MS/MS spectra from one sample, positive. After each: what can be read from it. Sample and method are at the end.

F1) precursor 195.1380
135.1169 999 C10H15+ (C2H4O2 lost)
195.1380 901 precursor
177.1275 516 C12H17O+ (H2O lost)
135.0805 460 C9H11O+ (C3H8O lost)
121.1012 407 C9H13+ (C3H6O2 lost)
107.0856 389 C8H11+ (C4H8O2 lost)
149.1326 372 C11H17+ (CH2O2 lost)
163.0390 327
163.0755 323
95.0856 269 C7H11+
177.1638 244
93.0699 229 C7H9+
159.1169 193 C12H15+ (2 H2O lost)
81.0699 165 C6H9+
89.0597 163
117.0699 152 C9H9+ (C3H10O2 lost)
133.1012 137 C10H13+ (C2H6O2 lost)
121.0648 136 C8H9O+ (C4H10O lost)
Interpretation: Ion formula C12H19O2+; adduct and structure open. (p = 1.00). RT 18.1 min.

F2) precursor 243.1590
165.1275 999 C11H17O+ (C2H6O3 lost)
147.1169 969 C11H15+ (C2H8O4 lost)
229.1436 897 C12H21O4+ (CH2 lost)
207.1381 615 C13H19O2+ (2 H2O lost)
193.1225 541 C12H17O2+ (CH6O2 lost)
225.1486 477 C13H21O3+ (H2O lost)
123.1168 423 C9H15+
211.1330 325 C12H19O3+ (CH4O lost)
243.1594 316 precursor
197.1536 289 C12H21O2+ (CH2O2 lost)
183.1379 266 C11H19O2+ (C2H4O2 lost)
95.0857 263 C7H11+
161.1325 258 C12H17+ (CH6O4 lost)
175.1118 248 C12H15O+ (CH8O3 lost)
183.1168 217
81.0699 217 C6H9+
105.0699 201 C8H9+
133.1013 199 C10H13+
Interpretation: Ion formula C13H23O4+; adduct and structure open. (p = 1.00). RT 18.3 min.

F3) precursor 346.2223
279.1592 999 C16H23O4+ (CH9NO2 lost)
247.1330 895 C15H19O3+ (C2H13NO3 lost)
237.1486 351 C14H21O3+
265.1436 175 C15H21O4+ (C2H11NO2 lost)
205.1225 147
311.1854 122 C17H27O5+ (H2O + NH3 lost)
297.1696 97 C16H25O5+ (CH7NO lost)
223.1331 65
219.1380 46 C14H19O2+
95.0492 33
163.1117 32
229.1228 22
Interpretation: Ion formula C17H32NO6+; adduct and structure open. (p = 0.99). RT 18.2 min.

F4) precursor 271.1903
239.1644 999 C14H23O3+ (CH4O lost)
235.1693 745 C15H23O2+ (2 H2O lost)
137.0962 472 C9H13O+
253.1801 414 C15H25O3+ (H2O lost)
119.0856 331 C9H11+
109.1013 329 C8H13+
221.1536 309 C14H21O2+ (CH6O2 lost)
175.1483 288 C13H19+ (C2H8O4 lost)
271.1896 281 precursor
165.0911 276
179.1065 268
207.1744 264 C14H23O+ (CH2O2 + H2O lost)
189.1639 258 C14H21+ (CH6O4 lost)
123.0805 257 C8H11O+
207.1382 249 C13H19O2+ (C2H8O2 lost)
133.1012 242 C10H13+
239.1172 228
147.1169 217 C11H15+
Interpretation: Likely formula C15H26O4 ([M+H]+, ion C15H27O4+). (p = 0.86). RT 18.0 min.

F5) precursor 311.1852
279.1592 999 C16H23O4+ (CH4O lost)
201.1275 434 C14H17O+
219.1382 274 C14H19O2+ (C3H8O3 lost)
251.1641 213 C15H23O3+ (C2H4O2 lost)
247.1331 180 C15H19O3+ (C2H8O2 lost)
233.1537 180 C15H21O2+ (C2H6O3 lost)
215.1427 134 C15H19O+ (C2H8O4 lost)
261.1491 128 C16H21O3+ (CH6O2 lost)
121.0648 128 C8H9O+
173.1326 127 C13H17+
183.1169 100 C14H15+
191.1071 99 C12H15O2+
293.1747 93 C17H25O4+ (H2O lost)
191.1430 92 C13H19O+
159.1168 89 C12H15+
311.1839 83 precursor
279.1240 81
243.1378 79 C16H19O2+ (CH8O3 lost)
Interpretation: Ion formula C17H27O5+; adduct and structure open. (p = 1.00). RT 18.1 min.

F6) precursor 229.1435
137.0962 999 C9H13O+ (C3H8O3 lost)
165.0911 883 C10H13O2+ (C2H8O2 lost)
109.1012 833 C8H13+
169.1224 818 C10H17O2+ (C2H4O2 lost)
95.0856 604 C7H11+
229.1438 467 precursor
215.1280 384 C11H19O4+ (CH2 lost)
197.1171 355 C11H17O3+ (CH4O lost)
119.0857 315 C9H11+
179.1068 250 C11H15O2+ (CH6O2 lost)
133.1012 248 C10H13+ (C2H8O4 lost)
175.1484 245
165.1640 234
151.1118 214 C10H15O+ (C2H6O3 lost)
81.0699 198 C6H9+
85.0649 186 C5H9O+
123.0805 182 C8H11O+
183.1743 182
Interpretation: Ion formula C12H21O4+; adduct and structure open. (p = 1.00). RT 18.3 min.

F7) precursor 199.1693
149.1326 999 C11H17+ (CH6O2 lost)
69.0700 798 C5H9+
167.1431 676 C11H19O+ (CH4O lost)
111.1169 649 C8H15+ (C4H8O2 lost)
167.1068 622
121.1012 549 C9H13+ (C3H10O2 lost)
83.0856 522 C6H11+
107.0856 381 C8H11+ (C4H12O2 lost)
93.0700 330 C7H9+
199.1692 273 precursor
139.1118 270 C9H15O+ (C3H8O lost)
97.1013 261 C7H13+
111.0805 254 C7H11O+ (C5H12O lost)
95.0856 228 C7H11+
81.0699 212 C6H9+
97.0649 205 C6H9O+
109.1013 204 C8H13+ (C4H10O2 lost)
123.1169 186 C9H15+ (C3H8O2 lost)
Interpretation: Ion formula C12H23O2+; adduct and structure open. (p = 1.00). RT 18.1 min.

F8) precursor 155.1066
109.1013 999 C8H13+ (CH2O2 lost)
95.0856 768 C7H11+ (C2H4O2 lost)
67.0544 325 C5H7+ (C4H8O2 lost)
81.0699 317 C6H9+ (C3H6O2 lost)
137.0962 300 C9H13O+ (H2O lost)
155.1067 289 precursor
81.0336 275 C5H5O+ (C4H10O lost)
137.1325 159
95.0492 145 C6H7O+ (C3H8O lost)
119.0856 135 C9H11+ (2 H2O lost)
127.1118 132 C8H15O+ (CO lost)
93.0700 129 C7H9+ (C2H6O2 lost)
71.0492 97 C4H7O+ (C5H8O lost)
109.0649 87 C7H9O+ (C2H6O lost)
85.0648 85 C5H9O+ (C4H6O lost)
69.0700 79 C5H9+ (C4H6O2 lost)
99.0805 79 C6H11O+ (C3H4O lost)
85.0284 77 C4H5O2+ (C5H10 lost)
Interpretation: Ion formula C9H15O2+; adduct and structure open. (p = 1.00). RT 18.1 min.

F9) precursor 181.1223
181.1224 999 precursor
121.1013 415 C9H13+ (C2H4O2 lost)
111.0805 339 C7H11O+ (C4H6O lost)
163.1118 317 C11H15O+ (H2O lost)
135.1169 256 C10H15+ (CH2O2 lost)
93.0700 198 C7H9+ (C4H8O2 lost)
83.0492 183 C5H7O+ (C6H10O lost)
153.1275 180 C10H17O+ (CO lost)
107.0856 155 C8H11+ (C3H6O2 lost)
145.1013 122 C11H13+ (2 H2O lost)
81.0699 95 C6H9+
79.0543 93 C6H7+
67.0544 86 C5H7+
123.0805 84 C8H11O+ (C3H6O lost)
119.0857 76 C9H11+ (C2H6O2 lost)
121.0649 75 C8H9O+ (C3H8O lost)
97.0649 71 C6H9O+ (C5H8O lost)
95.0856 67 C7H11+ (C4H6O2 lost)
Interpretation: Ion formula C11H17O2+; adduct and structure open. (p = 1.00). RT 18.1 min.

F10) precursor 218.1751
123.1169 999 C9H15+ (C2H9NO3 lost)
169.1224 654 C10H17O2+ (CH7NO lost)
187.1331 377 C10H19O3+ (CH5N lost)
151.1120 305 C10H15O+ (CH9NO2 lost)
81.0700 186 C6H9+
141.1275 134 C9H17O+ (C2H7NO2 lost)
201.1488 123 C11H21O3+ (NH3 lost)
133.1012 117 C10H13+ (CH11NO3 lost)
172.1051 99
67.0544 74 C5H7+
140.1152 71
126.0994 66
158.1259 46
204.1315 44
151.0755 40
98.1047 36
174.0843 36
183.1383 32
Interpretation: Ion formula C11H24NO3+; adduct and structure open. (p = 1.00). RT 18.0 min.

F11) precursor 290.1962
227.1278 999 C12H19O4+ (C2H9NO lost)
241.1434 536 C13H21O4+ (CH7NO lost)
191.1067 458 C12H15O2+ (C2H13NO3 lost)
181.1223 404 C11H17O2+
209.1173 291 C12H17O3+ (C2H11NO2 lost)
163.1118 250 C11H15O+
111.0441 126 C6H7O2+
153.1275 123 C10H17O+
135.1169 40 C10H15+
173.0962 39
109.1013 37
145.1013 30
121.1014 30
115.0390 29
147.1168 24
149.0961 21
Interpretation: Likely formula C14H24O5 ([M+NH4]+, ion C14H28NO5+). (p = 1.00). RT 18.1 min.

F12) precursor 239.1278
165.0911 999 C10H13O2+ (C3H6O2 lost)
239.1276 597 precursor
119.0856 553 C9H11+
207.1381 508
147.0805 395 C10H11O+ (C3H8O3 lost)
179.1067 347 C11H15O2+ (C2H4O2 lost)
179.1430 346
155.0703 324 C8H11O3+ (C5H8O lost)
83.0492 287 C5H7O+
105.0699 282 C8H9+
161.1326 277 C12H17+ (CH2O4 lost)
221.1536 236
207.1017 231 C12H15O3+ (CH4O lost)
221.1173 231 C13H17O3+ (H2O lost)
225.1122 192 C12H17O4+ (CH2 lost)
91.0543 149 C7H7+
109.0648 142 C7H9O+
147.1168 142 C11H15+ (C2H4O4 lost)
Interpretation: Likely formula C13H18O4 ([M+H]+, ion C13H19O4+). (p = 0.81). RT 18.2 min.

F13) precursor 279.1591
149.0234 999 C8H5O3+
279.1584 567 precursor
219.1381 243 C14H19O2+ (C2H4O2 lost)
201.1275 224 C14H17O+ (C2H6O3 lost)
261.1487 216 C16H21O3+ (H2O lost)
121.0648 197 C8H9O+
247.1330 170 C15H19O3+ (CH4O lost)
135.0805 121 C9H11O+
57.0702 95 C4H9+
159.1169 84 C12H15+
233.1538 77 C15H21O2+ (CH2O2 lost)
173.1325 71 C13H17+
205.0865 63 C12H13O3+ (C4H10O lost)
215.1430 61 C15H19O+ (CH2O2 + H2O lost)
229.1224 58 C15H17O2+ (CH6O2 lost)
163.1118 57 C11H15O+
261.1845 56
159.0802 55 C11H11O+
Interpretation: Ion formula C16H23O4+; adduct and structure open. (p = 1.00). RT 18.1 min.

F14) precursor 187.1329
109.1013 999 C8H13+ (C2H6O3 lost)
155.1067 881 C9H15O2+ (CH4O lost)
123.1169 421 C9H15+ (CH2O2 + H2O lost)
95.0856 342 C7H11+ (C3H8O3 lost)
105.0336 275
137.0962 232 C9H13O+ (CH6O2 lost)
127.1118 232 C8H15O+ (C2H4O2 lost)
81.0699 210 C6H9+
67.0544 193 C5H7+
173.1174 154 C9H17O3+ (CH2 lost)
127.0754 139 C7H11O2+ (C3H8O lost)
119.0856 136 C9H11+ (CH8O3 lost)
159.1170 129
137.0599 122
93.0700 108 C7H9+ (C3H10O3 lost)
109.0649 106 C7H9O+ (C3H10O2 lost)
145.1014 95
159.0806 91
Interpretation: Ion formula C10H19O3+; adduct and structure open. (p = 1.00). RT 18.1 min.

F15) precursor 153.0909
125.0962 999 C8H13O+ (CO lost)
107.0855 692 C8H11+ (CH2O2 lost)
153.0910 657 precursor
135.0805 447 C9H11O+ (H2O lost)
79.0543 432 C6H7+ (C3H6O2 lost)
111.0805 344 C7H11O+ (C2H2O lost)
93.0699 264 C7H9+ (C2H4O2 lost)
81.0699 131 C6H9+ (C3H4O2 lost)
111.0441 110 C6H7O2+ (C3H6 lost)
97.1012 104 C7H13+ (C2O2 lost)
117.0699 99 C9H9+ (2 H2O lost)
125.0598 89 C7H9O2+ (C2H4 lost)
55.0545 85 C4H7+ (C5H6O2 lost)
109.0648 81 C7H9O+ (C2H4O lost)
67.0544 76 C5H7+ (C4H6O2 lost)
91.0542 68 C7H7+ (C2H6O2 lost)
109.1012 53 C8H13+ (CO2 lost)
97.0649 41 C6H9O+ (C3H4O lost)
Interpretation: Ion formula C9H13O2+; adduct and structure open. Possibly formed in the source. (p = 1.00). RT 18.3 min.

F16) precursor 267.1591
189.1273 999 C13H17O+ (C2H6O3 lost)
147.1168 777 C11H15+
217.1222 708 C14H17O2+ (CH6O2 lost)
267.1588 689 precursor
207.1377 674 C13H19O2+ (C2H4O2 lost)
235.1333 643 C14H19O3+ (CH4O lost)
249.1487 637 C15H21O3+ (H2O lost)
161.1326 541 C12H17+
249.1850 518
133.1012 498 C10H13+
221.1537 464 C14H21O2+ (CH2O2 lost)
175.1116 452 C12H15O+ (C3H8O3 lost)
123.0804 431 C8H11O+
207.1017 380 C12H15O3+ (C3H8O lost)
193.0862 367 C11H13O3+ (C4H10O lost)
137.0598 366 C8H9O2+
119.0857 360 C9H11+
165.0912 301 C10H13O2+
Interpretation: Ion formula C15H23O4+; adduct and structure open. (p = 1.00). RT 18.3 min.

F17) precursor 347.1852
347.1846 999 precursor
329.1746 529 C20H25O4+ (H2O lost)
301.1799 434 C19H25O3+ (CH2O2 lost)
283.1698 317 C19H23O2+ (CH2O2 + H2O lost)
269.1538 286 C18H21O2+ (C2H6O3 lost)
315.1584 283 C19H23O4+ (CH4O lost)
287.1641 280 C18H23O3+ (C2H4O2 lost)
269.1177 226 C17H17O3+ (C3H10O2 lost)
241.1224 179 C16H17O2+
227.1068 172 C15H15O2+
273.1850 171 C18H25O2+ (C2H2O3 lost)
171.1169 161 C13H15+
311.1641 155 C20H23O3+ (2 H2O lost)
213.1271 154 C15H17O+
255.1379 147 C17H19O2+ (C3H8O3 lost)
199.1118 147 C14H15O+
273.1486 141 C17H21O3+ (C3H6O2 lost)
129.0546 133 C6H9O3+
Interpretation: Ion formula C20H27O5+; adduct and structure open. (p = 0.99). RT 18.0 min.

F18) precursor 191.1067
191.1068 999 precursor
163.1118 591 C11H15O+ (CO lost)
173.0963 320 C12H13O+ (H2O lost)
145.1013 280 C11H13+ (CH2O2 lost)
131.0856 165 C10H11+ (C2H4O2 lost)
149.0963 126 C10H13O+ (C2H2O lost)
135.1169 108 C10H15+ (C2O2 lost)
121.1013 98 C9H13+ (C3H2O2 lost)
107.0856 83 C8H11+ (C4H4O2 lost)
147.1170 80 C11H15+ (CO2 lost)
93.0700 58 C7H9+ (C5H6O2 lost)
119.0857 56 C9H11+ (C3H4O2 lost)
59.0494 54 C3H7O+
135.0806 48 C9H11O+ (C3H4O lost)
155.0856 47 C12H11+ (2 H2O lost)
181.1225 45
81.0699 35 C6H9+
117.0700 35 C9H9+ (C3H6O2 lost)
Interpretation: Ion formula C12H15O2+; adduct and structure open. (p = 1.00). RT 18.1 min.

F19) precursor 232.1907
137.1326 999 C10H17+ (C2H9NO3 lost)
201.1487 734 C11H21O3+ (CH5N lost)
165.1273 248 C11H17O+ (CH9NO2 lost)
147.1169 197 C11H15+ (CH11NO3 lost)
183.1382 188 C11H19O2+ (CH7NO lost)
215.1645 176 C12H23O3+ (NH3 lost)
81.0699 168 C6H9+
95.0856 148 C7H11+
155.1432 113 C10H19O+ (C2H7NO2 lost)
107.0857 86 C8H11+
123.1169 47 C9H15+
165.0912 44
215.1275 40
105.0701 40
154.1308 39
201.1123 38
183.1021 33
169.1589 32
Interpretation: Ion formula C12H26NO3+; adduct and structure open. Class: Fatty Acyls. (p = 1.00). RT 18.2 min.

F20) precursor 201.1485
123.1168 999 C9H15+ (C2H6O3 lost)
169.1224 559 C10H17O2+ (CH4O lost)
141.1275 510 C9H17O+ (C2H4O2 lost)
81.0699 378 C6H9+
137.1326 212 C10H17+ (CH2O2 + H2O lost)
151.1118 192 C10H15O+ (CH6O2 lost)
147.1169 181 C11H15+ (3 H2O lost)
187.1329 169 C10H19O3+ (CH2 lost)
133.1013 148 C10H13+ (CH8O3 lost)
67.0544 132 C5H7+
95.0856 128 C7H11+
109.1013 123 C8H13+ (C3H8O3 lost)
107.0856 109 C8H11+ (C3H10O3 lost)
85.0648 91 C5H9O+
127.1118 83 C8H15O+ (C3H6O2 lost)
201.1478 67 precursor
151.0757 65
97.0649 62 C6H9O+
Interpretation: Ion formula C11H21O3+; adduct and structure open. (p = 1.00). RT 18.3 min.

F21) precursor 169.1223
123.1169 999 C9H15+ (CH2O2 lost)
81.0700 650 C6H9+ (C4H8O2 lost)
67.0544 300 C5H7+
107.0856 272 C8H11+ (C2H6O2 lost)
151.1119 241 C10H15O+ (H2O lost)
141.1275 207 C9H17O+ (CO lost)
169.1224 206 precursor
109.1013 170 C8H13+ (C2H4O2 lost)
109.0649 125 C7H9O+ (C3H8O lost)
133.1013 107 C10H13+ (2 H2O lost)
95.0856 100 C7H11+ (C3H6O2 lost)
93.0700 79 C7H9+ (C3H8O2 lost)
71.0492 71 C4H7O+ (C6H10O lost)
57.0338 66 C3H5O+
123.0806 58 C8H11O+ (C2H6O lost)
85.0649 37
95.0493 34
69.0700 33
Interpretation: Ion formula C10H17O2+; adduct and structure open. (p = 1.00). RT 18.0 min.

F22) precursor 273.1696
227.1280 999 C12H19O4+ (C2H6O lost)
191.1067 559 C12H15O2+ (C2H10O3 lost)
181.1223 558 C11H17O2+ (C3H8O3 lost)
163.1118 449 C11H15O+
209.1174 437 C12H17O3+ (C2H8O2 lost)
111.0441 267 C6H7O2+
153.1275 260 C10H17O+
223.1693 220
241.1434 197 C13H21O4+ (CH4O lost)
121.1011 178 C9H13+
133.1012 160 C10H13+
199.0753 150
145.1013 149 C11H13+
135.1169 148 C10H15+
238.1884 135
213.1272 135
255.1377 133
173.0964 131 C12H13O+
Interpretation: Likely formula C14H24O5 ([M+H]+, ion C14H25O5+). (p = 0.96). RT 18.3 min.

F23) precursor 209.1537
111.0441 999 C6H7O2+ (C7H14 lost)
163.1118 665 C11H15O+ (C2H6O lost)
209.1537 617 precursor
191.1068 540
181.1223 495 C11H17O2+ (C2H4 lost)
153.1275 490 C10H17O+ (C3H4O lost)
135.1169 455 C10H15+ (C3H6O2 lost)
149.0962 350 C10H13O+ (C3H8O lost)
121.1012 343 C9H13+ (C4H8O2 lost)
111.0805 335 C7H11O+ (C6H10O lost)
83.0492 315 C5H7O+
107.0856 295 C8H11+
151.1119 274 C10H15O+ (C3H6O lost)
145.1013 273 C11H13+ (C2H8O2 lost)
93.0700 233 C7H9+
123.1169 217 C9H15+ (C4H6O2 lost)
149.1327 199 C11H17+ (C2H4O2 lost)
81.0700 196 C6H9+
Interpretation: Ion formula C13H21O2+; adduct and structure open. (p = 0.99). RT 18.1 min.

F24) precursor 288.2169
239.1643 999 C14H23O3+ (CH7NO lost)
211.1692 144 C13H23O2+ (C2H7NO2 lost)
221.1536 128 C14H21O2+ (CH9NO2 lost)
106.0861 120
253.1801 101 C15H25O3+ (H2O + NH3 lost)
235.1687 70 C15H23O2+ (2 H2O + NH3 lost)
109.1013 70 C8H13+
239.1277 67
207.1744 65 C14H23O+ (CH7NO3 lost)
175.1480 63 C13H19+
159.1171 61 C12H15+
271.1900 61 C15H27O4+ (NH3 lost)
256.1630 56
242.1626 53
121.1015 53 C9H13+
273.1361 52
218.8643 50
179.1066 49
Interpretation: Likely formula C15H26O4 ([M+NH4]+, ion C15H30NO4+). (p = 0.96). RT 18.1 min.

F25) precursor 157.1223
69.0700 999 C5H9+ (C4H8O2 lost)
97.1013 938 C7H13+ (C2H4O2 lost)
139.1118 709 C9H15O+ (H2O lost)
111.0805 470 C7H11O+ (C2H6O lost)
139.0755 450
121.1012 442 C9H13+ (2 H2O lost)
83.0856 416 C6H11+ (C3H6O2 lost)
97.0649 413 C6H9O+ (C3H8O lost)
55.0546 380 C4H7+
111.1169 339 C8H15+ (CH2O2 lost)
125.0962 337 C8H13O+ (CH4O lost)
157.1224 335 precursor
93.0700 334 C7H9+ (C2H8O2 lost)
95.0856 274 C7H11+ (C2H6O2 lost)
81.0699 269 C6H9+ (C3H8O2 lost)
79.0543 181 C6H7+ (C3H10O2 lost)
83.0492 111 C5H7O+ (C4H10O lost)
67.0544 92 C5H7+ (C4H10O2 lost)
Interpretation: Ion formula C9H17O2+; adduct and structure open. Class: Lactones. (p = 1.00). RT 18.2 min.

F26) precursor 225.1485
207.1381 999 C13H19O2+ (H2O lost)
151.1119 412 C10H15O+ (C3H6O2 lost)
225.1486 263 precursor
161.1326 244 C12H17+ (CH2O2 + H2O lost)
193.1225 161 C12H17O2+ (CH4O lost)
147.1170 124 C11H15+ (C2H6O3 lost)
165.1275 117 C11H17O+ (C2H4O2 lost)
179.1432 100 C12H19O+ (CH2O2 lost)
133.1012 100 C10H13+ (C3H8O3 lost)
189.1275 99 C13H17O+ (2 H2O lost)
165.0912 89 C10H13O2+ (C3H8O lost)
123.0805 87 C8H11O+
119.0856 75 C9H11+
95.0856 65 C7H11+
175.1119 61 C12H15O+ (CH6O2 lost)
81.0699 51 C6H9+
105.0700 49 C8H9+
121.1013 42 C9H13+
Interpretation: Ion formula C13H21O3+; adduct and structure open. (p = 1.00). RT 18.2 min.

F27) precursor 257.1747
207.1381 999 C13H19O2+ (CH6O2 lost)
161.1326 305 C12H17+ (C2H8O4 lost)
243.1593 283 C13H23O4+ (CH2 lost)
225.1486 211 C13H21O3+ (CH4O lost)
179.1430 129 C12H19O+ (C2H6O3 lost)
189.1274 123 C13H17O+ (CH8O3 lost)
239.1642 75 C14H23O3+ (H2O lost)
171.1169 43 C13H15+ (CH10O4 lost)
119.0857 43 C9H11+
123.0804 41 C8H11O+
133.1014 37
197.1535 36
147.1167 34
257.1751 32 precursor
211.1689 31
95.0856 21
Interpretation: Ion formula C14H25O4+; adduct and structure open. (p = 1.00). RT 18.2 min.

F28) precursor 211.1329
179.1067 999 C11H15O2+ (CH4O lost)
211.1329 425 precursor
115.0390 297 C5H7O3+ (C7H12 lost)
133.1012 213 C10H13+ (C2H6O3 lost)
183.1381 159 C11H19O2+ (CO lost)
151.1118 150 C10H15O+ (C2H4O2 lost)
193.1225 140 C12H17O2+ (H2O lost)
165.1275 134 C11H17O+ (CH2O2 lost)
137.0961 112 C9H13O+ (C3H6O2 lost)
123.0805 104 C8H11O+ (C4H8O2 lost)
119.0856 97 C9H11+ (C3H8O3 lost)
161.0962 89 C11H13O+ (CH6O2 lost)
95.0856 87 C7H11+
109.1012 85 C8H13+
147.1170 74 C11H15+ (CH2O2 + H2O lost)
123.1168 70 C9H15+ (C3H4O3 lost)
81.0700 62 C6H9+
105.0699 59 C8H9+
Interpretation: Ion formula C12H19O3+; adduct and structure open. (p = 1.00). RT 18.0 min.

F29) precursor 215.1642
137.1326 999 C10H17+ (C2H6O3 lost)
95.0856 293 C7H11+
127.1119 232 C8H15O+ (C4H8O2 lost)
109.1013 191 C8H13+
81.0700 179 C6H9+
123.0805 129
151.1483 125 C11H19+ (CH2O2 + H2O lost)
165.1276 101 C11H17O+ (CH6O2 lost)
183.1380 101 C11H19O2+ (CH4O lost)
119.0857 86 C9H11+ (C3H12O3 lost)
107.0856 85 C8H11+
137.0963 82 C9H13O+ (C3H10O2 lost)
155.1068 81 C9H15O2+ (C3H8O lost)
121.1013 71 C9H13+ (C3H10O3 lost)
169.1587 70 C11H21O+ (CH2O2 lost)
123.1168 66 C9H15+ (C3H8O3 lost)
187.1120 65
197.1536 65 C12H21O2+ (H2O lost)
Interpretation: Likely formula C12H22O3 ([M+H]+, ion C12H23O3+). (p = 0.98). RT 18.0 min.

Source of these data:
Listed for the study as a whole: Synechococcus, environmental samples
MS platform: Q Exactive HF
Preparation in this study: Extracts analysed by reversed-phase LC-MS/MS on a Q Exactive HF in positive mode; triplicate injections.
Method: positive mode LC-MS/MS, Q Exactive HF
Data set: DOM Interlab-LCMS 2021 - Lab24
MassIVE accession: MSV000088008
